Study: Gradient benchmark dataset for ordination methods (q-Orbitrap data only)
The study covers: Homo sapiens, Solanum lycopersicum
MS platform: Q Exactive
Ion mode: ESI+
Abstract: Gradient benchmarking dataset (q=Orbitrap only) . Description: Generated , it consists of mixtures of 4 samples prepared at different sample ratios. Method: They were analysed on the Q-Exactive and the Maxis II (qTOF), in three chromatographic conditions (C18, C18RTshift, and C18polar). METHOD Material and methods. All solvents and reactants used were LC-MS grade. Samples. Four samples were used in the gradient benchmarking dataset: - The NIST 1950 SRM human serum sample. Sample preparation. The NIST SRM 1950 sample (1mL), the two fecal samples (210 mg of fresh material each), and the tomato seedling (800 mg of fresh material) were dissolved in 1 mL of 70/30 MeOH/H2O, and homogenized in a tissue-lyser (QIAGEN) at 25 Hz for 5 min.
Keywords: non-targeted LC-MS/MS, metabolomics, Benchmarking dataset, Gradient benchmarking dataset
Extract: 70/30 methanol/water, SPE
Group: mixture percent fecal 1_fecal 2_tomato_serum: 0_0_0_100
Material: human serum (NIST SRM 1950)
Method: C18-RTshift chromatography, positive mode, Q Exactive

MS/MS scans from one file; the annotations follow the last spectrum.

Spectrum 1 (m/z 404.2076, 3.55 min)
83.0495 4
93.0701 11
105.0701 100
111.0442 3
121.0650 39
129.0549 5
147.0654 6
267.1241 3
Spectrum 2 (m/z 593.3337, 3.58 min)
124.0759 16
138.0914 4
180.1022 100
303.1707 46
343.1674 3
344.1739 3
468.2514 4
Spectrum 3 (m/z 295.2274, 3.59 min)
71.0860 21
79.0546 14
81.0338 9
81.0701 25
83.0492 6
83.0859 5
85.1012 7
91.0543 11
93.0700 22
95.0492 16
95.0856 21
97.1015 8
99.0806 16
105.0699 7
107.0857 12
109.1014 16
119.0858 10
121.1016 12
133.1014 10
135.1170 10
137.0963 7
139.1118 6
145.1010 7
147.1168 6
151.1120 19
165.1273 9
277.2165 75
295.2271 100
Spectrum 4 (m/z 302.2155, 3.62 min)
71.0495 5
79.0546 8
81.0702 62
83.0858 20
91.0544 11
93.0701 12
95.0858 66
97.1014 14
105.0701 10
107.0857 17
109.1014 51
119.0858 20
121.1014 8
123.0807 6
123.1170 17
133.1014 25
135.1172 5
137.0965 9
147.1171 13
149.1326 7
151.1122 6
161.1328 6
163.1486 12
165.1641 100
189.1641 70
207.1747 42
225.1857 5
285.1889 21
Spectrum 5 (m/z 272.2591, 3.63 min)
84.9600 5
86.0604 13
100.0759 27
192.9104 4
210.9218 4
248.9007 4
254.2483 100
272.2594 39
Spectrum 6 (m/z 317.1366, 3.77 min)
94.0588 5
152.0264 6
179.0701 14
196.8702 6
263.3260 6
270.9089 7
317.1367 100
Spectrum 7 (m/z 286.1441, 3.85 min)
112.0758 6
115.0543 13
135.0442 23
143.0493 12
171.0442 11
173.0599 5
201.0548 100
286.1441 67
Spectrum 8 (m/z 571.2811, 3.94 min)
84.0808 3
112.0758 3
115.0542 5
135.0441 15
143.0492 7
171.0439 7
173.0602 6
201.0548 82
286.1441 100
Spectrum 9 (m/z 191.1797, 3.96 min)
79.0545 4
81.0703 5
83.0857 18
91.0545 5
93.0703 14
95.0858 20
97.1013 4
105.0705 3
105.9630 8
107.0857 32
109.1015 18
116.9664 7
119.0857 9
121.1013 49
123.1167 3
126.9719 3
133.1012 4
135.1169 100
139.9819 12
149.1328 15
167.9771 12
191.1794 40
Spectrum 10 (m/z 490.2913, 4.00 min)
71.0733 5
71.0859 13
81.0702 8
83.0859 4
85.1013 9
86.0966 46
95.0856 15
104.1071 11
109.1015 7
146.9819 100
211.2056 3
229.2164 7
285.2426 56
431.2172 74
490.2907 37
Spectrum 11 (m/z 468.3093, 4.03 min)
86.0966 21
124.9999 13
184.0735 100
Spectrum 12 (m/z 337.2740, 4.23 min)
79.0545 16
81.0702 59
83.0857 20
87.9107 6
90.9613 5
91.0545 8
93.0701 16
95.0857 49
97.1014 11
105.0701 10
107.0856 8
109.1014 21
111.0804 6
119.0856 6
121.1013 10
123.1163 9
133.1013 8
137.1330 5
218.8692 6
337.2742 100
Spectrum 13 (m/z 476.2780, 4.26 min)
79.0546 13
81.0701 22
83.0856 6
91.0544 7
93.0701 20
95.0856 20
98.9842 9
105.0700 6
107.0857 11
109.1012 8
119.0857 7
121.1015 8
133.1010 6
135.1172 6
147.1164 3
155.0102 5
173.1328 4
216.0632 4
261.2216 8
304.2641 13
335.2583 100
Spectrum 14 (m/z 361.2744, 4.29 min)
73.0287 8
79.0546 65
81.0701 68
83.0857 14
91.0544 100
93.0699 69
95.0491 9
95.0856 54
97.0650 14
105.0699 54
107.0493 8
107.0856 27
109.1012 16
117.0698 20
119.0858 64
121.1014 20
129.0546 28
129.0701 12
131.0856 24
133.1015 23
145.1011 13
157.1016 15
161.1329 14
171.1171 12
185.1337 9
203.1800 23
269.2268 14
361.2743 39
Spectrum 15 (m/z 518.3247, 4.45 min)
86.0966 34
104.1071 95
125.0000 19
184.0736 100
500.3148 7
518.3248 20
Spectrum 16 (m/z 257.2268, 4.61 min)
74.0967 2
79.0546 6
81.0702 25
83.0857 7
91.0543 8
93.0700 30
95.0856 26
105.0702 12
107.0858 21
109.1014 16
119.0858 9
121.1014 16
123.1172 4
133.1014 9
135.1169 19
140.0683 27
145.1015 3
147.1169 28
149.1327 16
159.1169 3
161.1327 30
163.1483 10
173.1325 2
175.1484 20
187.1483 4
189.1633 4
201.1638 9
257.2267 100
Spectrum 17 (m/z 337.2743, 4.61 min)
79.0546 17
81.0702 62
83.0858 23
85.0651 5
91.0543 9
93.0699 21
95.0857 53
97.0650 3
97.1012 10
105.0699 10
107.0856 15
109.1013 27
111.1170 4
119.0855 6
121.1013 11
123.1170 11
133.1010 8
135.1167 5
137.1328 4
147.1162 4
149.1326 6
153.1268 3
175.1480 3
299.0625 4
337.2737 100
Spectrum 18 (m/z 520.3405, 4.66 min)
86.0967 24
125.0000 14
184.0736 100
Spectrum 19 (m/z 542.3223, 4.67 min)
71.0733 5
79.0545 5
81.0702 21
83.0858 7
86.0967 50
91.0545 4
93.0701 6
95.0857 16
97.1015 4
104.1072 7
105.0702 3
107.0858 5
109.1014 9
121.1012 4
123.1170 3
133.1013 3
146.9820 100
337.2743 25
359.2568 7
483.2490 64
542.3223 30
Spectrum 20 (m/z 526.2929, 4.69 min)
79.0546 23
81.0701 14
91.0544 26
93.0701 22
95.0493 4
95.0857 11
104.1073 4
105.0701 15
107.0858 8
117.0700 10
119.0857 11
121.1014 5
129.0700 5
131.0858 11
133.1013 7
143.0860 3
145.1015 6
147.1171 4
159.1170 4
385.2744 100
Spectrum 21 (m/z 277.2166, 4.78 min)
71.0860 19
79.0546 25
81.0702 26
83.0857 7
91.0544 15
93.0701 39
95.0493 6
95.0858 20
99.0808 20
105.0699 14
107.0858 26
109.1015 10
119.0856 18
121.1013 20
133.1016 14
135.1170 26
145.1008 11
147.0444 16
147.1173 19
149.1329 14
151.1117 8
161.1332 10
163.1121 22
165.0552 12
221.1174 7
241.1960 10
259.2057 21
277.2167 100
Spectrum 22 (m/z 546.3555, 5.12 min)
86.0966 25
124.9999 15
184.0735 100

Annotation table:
1 (404.2076): C22H30NO6+; most likely C22H26O6 as [M+NH4]+. No structure assigned.
Candidates for C22H26O6 [M+NH4]+, with the chance of each: Cc1ccc(C2OC3COC(c4ccc(C)cc4)OC3C(C(O)CO)O2)cc1 29% | Cc1ccc(C2OCC(C(O)C(O)C3COC(c4ccc(C)cc4)O3)O2)cc1 9% | Cc1ccccc1C1OC2COC(c3ccccc3C)OC2C(C(O)CO)O1 4% | Cc1ccc(C2OCC(C3OC(c4ccc(C)cc4)OC3C(O)CO)O2)cc1 3% | something else 55%
Peak formulas, by exact mass: 147.0654 C6H11O4+ | 129.0549 C6H9O3+ | 121.0650 C8H9O+ | 105.0701 C8H9+ | 93.0701 C7H9+
2 (593.3337): C33H45N4O6+; most likely C33H44N4O6 as [M+H]+. No structure assigned.
Candidates for C33H44N4O6 [M+H]+, with the chance of each: Urobilinogen, CCC1=C(C)C(Cc2[nH]c(Cc3[nH]c(CC4NC(=O)C(C)=C4CC)c(C)c3CCC(=O)O)c(CCC(=O)O)c2C)NC1=O 62% | CCC1=C(C)C(Cc2[nH]c(Cc3[nH]c(CC4NC(=O)C(CC)=C4C)c(C)c3CCC(=O)O)c(CCC(=O)O)c2C)NC1=O 6% | something else 32%
Peak formulas, by exact mass: 303.1707 C17H23N2O3+ | 180.1022 C10H14NO2+ | 124.0759 C7H10NO+
3 (295.2274): Ion formula C18H31O3+; adduct and structure open.
Peak formulas, by exact mass: 295.2271 C18H31O3+ (precursor) | 277.2165 C18H29O2+ | 165.1273 C11H17O+ | 151.1120 C10H15O+ | 147.1168 C11H15+ | 145.1010 C11H13+ | 139.1118 C9H15O+ | 137.0963 C9H13O+ | 135.1170 C10H15+ | 133.1014 C10H13+ | 121.1016 C9H13+ | 119.0858 C9H11+ | 109.1014 C8H13+ | 107.0857 C8H11+ | 105.0699 C8H9+ | 99.0806 C6H11O+ | 97.1015 C7H13+ | 95.0856 C7H11+ | 95.0492 C6H7O+ | 93.0700 C7H9+ | 91.0543 C7H7+ | 85.1012 C6H13+ | 83.0859 C6H11+ | 83.0492 C5H7O+ | 81.0701 C6H9+ | 81.0338 C5H5O+ | 79.0546 C6H7+ | 71.0860 C5H11+
4 (302.2155): Ion formula probably C16H32NO2S+.
Peak formulas, by exact mass: 285.1889 C16H29O2S+ | 225.1857 C14H25O2+ | 207.1747 C14H23O+ | 189.1641 C14H21+ | 165.1641 C12H21+ | 163.1486 C12H19+ | 161.1328 C12H17+ | 151.1122 C10H15O+ | 149.1326 C11H17+ | 147.1171 C11H15+ | 137.0965 C9H13O+ | 135.1172 C10H15+ | 133.1014 C10H13+ | 123.1170 C9H15+ | 123.0807 C8H11O+ | 121.1014 C9H13+ | 119.0858 C9H11+ | 109.1014 C8H13+ | 107.0857 C8H11+ | 105.0701 C8H9+ | 97.1014 C7H13+ | 95.0858 C7H11+ | 93.0701 C7H9+ | 91.0544 C7H7+ | 83.0858 C6H11+ | 81.0702 C6H9+ | 79.0546 C6H7+ | 71.0495 C4H7O+
5 (272.2591): C16H34NO2+; most likely C16H33NO2 as [M+H]+. No structure assigned.
Candidates for C16H33NO2 [M+H]+, with the chance of each: CCCCCCCCCCCCN1CCOC(O)C1 (in silico) 11% | something else 89%
Peak formulas, by exact mass: 272.2594 C16H34NO2+ (precursor) | 254.2483 C16H32NO+ | 100.0759 C5H10NO+ | 86.0604 C4H8NO+
6 (317.1366): No confident match or formula.
7 (286.1441): Putatively Piperine (C17H19NO3, [M+H]+): O=C(C=CC=Cc1ccc2c(c1)OCO2)N1CCCCC1.
Peak formulas, by exact mass: 286.1441 C17H20NO3+ (precursor) | 201.0548 C12H9O3+ (*C(=O)C=CC=Cc1ccc2c(c1)OCO2) | 173.0599 C11H9O2+ (*C=CC=Cc1ccc2c(c1)OCO2) | 171.0442 C11H7O2+ | 143.0493 C10H7O+ | 135.0442 C8H7O2+ | 115.0543 C9H7+ | 112.0758 C6H10NO+ (*C(=O)N1CCCCC1)
8 (571.2811): Ion formula C34H39N2O6+; adduct and structure open.
Peak formulas, by exact mass: 286.1441 C17H20NO3+ | 201.0548 C12H9O3+ | 173.0602 C11H9O2+ | 171.0439 C11H7O2+ | 143.0492 C10H7O+ | 135.0441 C8H7O2+ | 115.0542 C9H7+
9 (191.1797): Ion formula C14H23+; adduct and structure open.
Peak formulas, by exact mass: 191.1794 C14H23+ (precursor) | 149.1328 C11H17+ | 135.1169 C10H15+ | 133.1012 C10H13+ | 121.1013 C9H13+ | 119.0857 C9H11+ | 109.1015 C8H13+ | 107.0857 C8H11+ | 95.0858 C7H11+ | 93.0703 C7H9+ | 91.0545 C7H7+ | 83.0857 C6H11+ | 81.0703 C6H9+ | 79.0545 C6H7+
10 (490.2913): [M+Na]+ of LPC 14:0, C22H46NO7P.
Peak formulas, by exact mass: 490.2907 C22H46NNaO7P+ (precursor) | 431.2172 C19H37NaO7P+ | 285.2426 C17H33O3+ | 229.2164 C14H29O2+ | 146.9819 C2H5NaO4P+ | 109.1015 C8H13+ | 104.1071 C5H14NO+ | 95.0856 C7H11+ | 86.0966 C5H12N+ | 85.1013 C6H13+ | 81.0702 C6H9+ | 71.0859 C5H11+
11 (468.3093): lysophosphatidylcholine; LPC 14:0; C22H46NO7P; [M+H]+.
Peak formulas, by exact mass: 184.0735 C5H15NO4P+ | 124.9999 C2H6O4P+ | 86.0966 C5H12N+
12 (337.2740): Ion formula C21H37O3+; adduct and structure open.
Peak formulas, by exact mass: 337.2742 C21H37O3+ (precursor) | 137.1330 C10H17+ | 133.1013 C10H13+ | 123.1163 C9H15+ | 121.1013 C9H13+ | 119.0856 C9H11+ | 111.0804 C7H11O+ | 109.1014 C8H13+ | 107.0856 C8H11+ | 105.0701 C8H9+ | 97.1014 C7H13+ | 95.0857 C7H11+ | 93.0701 C7H9+ | 91.0545 C7H7+ | 83.0857 C6H11+ | 81.0702 C6H9+ | 79.0545 C6H7+
13 (476.2780): lysophosphatidylethanolamine; LPE 18:3; C23H42NO7P; [M+H]+. Double-bond position and branching are not determined.
Peak formulas, by exact mass: 335.2583 C21H35O3+ | 304.2641 C20H34NO+ | 261.2216 C18H29O+ | 155.0102 C3H8O5P+ | 135.1172 C10H15+ | 133.1010 C10H13+ | 121.1015 C9H13+ | 119.0857 C9H11+ | 109.1012 C8H13+ | 107.0857 C8H11+ | 105.0700 C8H9+ | 98.9842 H4O4P+ | 95.0856 C7H11+ | 93.0701 C7H9+ | 91.0544 C7H7+ | 83.0856 C6H11+ | 81.0701 C6H9+ | 79.0546 C6H7+
14 (361.2744): Ion formula C23H37O3+; adduct and structure open.
Peak formulas, by exact mass: 361.2743 C23H37O3+ (precursor) | 269.2268 C20H29+ | 203.1800 C15H23+ | 185.1337 C14H17+ | 171.1171 C13H15+ | 161.1329 C12H17+ | 157.1016 C12H13+ | 145.1011 C11H13+ | 133.1015 C10H13+ | 131.0856 C10H11+ | 129.0701 C10H9+ | 129.0546 C6H9O3+ | 121.1014 C9H13+ | 119.0858 C9H11+ | 117.0698 C9H9+ | 109.1012 C8H13+ | 107.0856 C8H11+ | 107.0493 C7H7O+ | 105.0699 C8H9+ | 97.0650 C6H9O+ | 95.0856 C7H11+ | 95.0491 C6H7O+ | 93.0699 C7H9+ | 91.0544 C7H7+ | 83.0857 C6H11+ | 81.0701 C6H9+ | 79.0546 C6H7+ | 73.0287 C3H5O2+
15 (518.3247): Fragments are those of a lysophosphatidylcholine. Mass fits LPC 18:3, C26H48NO7P, as [M+H]+.
Peak formulas, by exact mass: 518.3248 C26H49NO7P+ (precursor) | 500.3148 C26H47NO6P+ | 184.0736 C5H15NO4P+ | 125.0000 C2H6O4P+ | 104.1071 C5H14NO+ | 86.0966 C5H12N+
16 (257.2268): Ion formula C19H29+; adduct and structure open.
Candidates, with the chance of each: Androstane-3,17-diol, CC12CCC3C(CCC4CC(O)CCC43C)C1CCC2O as [M+H-2H2O]+ 30% | Androstenol, CC12C=CCC1C1CCC3CC(O)CCC3(C)C1CC2 as [M+H-H2O]+ 11% | CC12CCCC=C1CCC1C2CCC2(C)C(O)CCC12 as [M+H-H2O]+ 9% | CC12CCCCC1=CCC1C2=CCC2(C)CCCC12 as [M+H]+ 4% | something else 46%
Peak formulas, by exact mass: 257.2267 C19H29+ (precursor) | 201.1638 C15H21+ | 189.1633 C14H21+ | 187.1483 C14H19+ | 175.1484 C13H19+ | 173.1325 C13H17+ | 163.1483 C12H19+ | 161.1327 C12H17+ | 159.1169 C12H15+ | 149.1327 C11H17+ | 147.1169 C11H15+ | 145.1015 C11H13+ | 135.1169 C10H15+ | 133.1014 C10H13+ | 123.1172 C9H15+ | 121.1014 C9H13+ | 119.0858 C9H11+ | 109.1014 C8H13+ | 107.0858 C8H11+ | 105.0702 C8H9+ | 95.0856 C7H11+ | 93.0700 C7H9+ | 91.0543 C7H7+ | 83.0857 C6H11+ | 81.0702 C6H9+ | 79.0546 C6H7+
17 (337.2743): Ion formula C21H37O3+; adduct and structure open. Possibly formed in the source.
Peak formulas, by exact mass: 337.2737 C21H37O3+ (precursor) | 175.1480 C13H19+ | 153.1268 C10H17O+ | 149.1326 C11H17+ | 147.1162 C11H15+ | 137.1328 C10H17+ | 135.1167 C10H15+ | 133.1010 C10H13+ | 123.1170 C9H15+ | 121.1013 C9H13+ | 119.0855 C9H11+ | 111.1170 C8H15+ | 109.1013 C8H13+ | 107.0856 C8H11+ | 105.0699 C8H9+ | 97.1012 C7H13+ | 97.0650 C6H9O+ | 95.0857 C7H11+ | 93.0699 C7H9+ | 91.0543 C7H7+ | 85.0651 C5H9O+ | 83.0858 C6H11+ | 81.0702 C6H9+ | 79.0546 C6H7+
18 (520.3405): lysophosphatidylcholine; LPC 18:2; C26H50NO7P; [M+H]+. Double-bond position and branching are not determined.
Peak formulas, by exact mass: 184.0736 C5H15NO4P+ | 125.0000 C2H6O4P+ | 86.0967 C5H12N+
19 (542.3223): C26H50NNaO7P+; most likely C26H50NO7P as [M+Na]+. No structure assigned.
Peak formulas, by exact mass: 542.3223 C26H50NNaO7P+ (precursor) | 483.2490 C23H41NaO7P+ | 359.2568 C21H36NaO3+ | 337.2743 C21H37O3+ | 146.9820 C2H5NaO4P+ | 109.1014 C8H13+ | 107.0858 C8H11+ | 104.1072 C5H14NO+ | 95.0857 C7H11+ | 93.0701 C7H9+ | 86.0967 C5H12N+ | 83.0858 C6H11+ | 81.0702 C6H9+ | 79.0545 C6H7+
20 (526.2929): lysophosphatidylethanolamine; LPE 22:6; C27H44NO7P; [M+H]+.
Peak formulas, by exact mass: 385.2744 C25H37O3+ | 145.1015 C11H13+ | 133.1013 C10H13+ | 131.0858 C10H11+ | 129.0700 C10H9+ | 121.1014 C9H13+ | 119.0857 C9H11+ | 117.0700 C9H9+ | 107.0858 C8H11+ | 105.0701 C8H9+ | 95.0857 C7H11+ | 95.0493 C6H7O+ | 93.0701 C7H9+ | 91.0544 C7H7+ | 81.0701 C6H9+ | 79.0546 C6H7+
21 (277.2166): Ion formula C18H29O2+; adduct and structure open.
Peak formulas, by exact mass: 277.2167 C18H29O2+ (precursor) | 259.2057 C18H27O+ | 241.1960 C18H25+ | 163.1121 C11H15O+ | 161.1332 C12H17+ | 151.1117 C10H15O+ | 149.1329 C11H17+ | 147.1173 C11H15+ | 145.1008 C11H13+ | 135.1170 C10H15+ | 133.1016 C10H13+ | 121.1013 C9H13+ | 119.0856 C9H11+ | 109.1015 C8H13+ | 107.0858 C8H11+ | 105.0699 C8H9+ | 99.0808 C6H11O+ | 95.0858 C7H11+ | 95.0493 C6H7O+ | 93.0701 C7H9+ | 91.0544 C7H7+ | 83.0857 C6H11+ | 81.0702 C6H9+ | 79.0546 C6H7+ | 71.0860 C5H11+
22 (546.3555): [M+H]+ of LPC 20:3, C28H52NO7P (rule-based lipid annotation).
Peak formulas, by exact mass: 184.0735 C5H15NO4P+ | 124.9999 C2H6O4P+ | 86.0966 C5H12N+
